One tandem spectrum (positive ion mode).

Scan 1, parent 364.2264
{81.0697, 12} C6H9+
{126.0547, 6} C6H8NO2+
{138.0547, 10} C7H8NO2+
{152.0703, 8} C8H10NO2+
{199.1478, 6} C15H19+
{239.1788, 7} C18H23+
{270.1483, 7} C17H20NO2+
{284.1639, 19} C18H22NO2+
{294.1483, 10} C19H20NO2+
{296.1638, 46} C19H22NO2+
{297.1668, 6}
{308.1638, 20} C20H22NO2+
{322.1794, 31} C21H24NO2+
{364.2261, 100} C24H30NO2+ precursor
Call: Tentative composition C24H30NO2+. Another ion of the same compound would help confirm this. Retention time: 8.4 min.

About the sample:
Organism: Alternaria
MS platform: Q Exactive
Extract: ethyl acetate
Time: 3 weeks
Method: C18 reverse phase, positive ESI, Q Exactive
Material: fungal culture extract
Project: Chemical and Genetic Fungal Diversity
Tags: LCMS, ALTERNARIA
Repository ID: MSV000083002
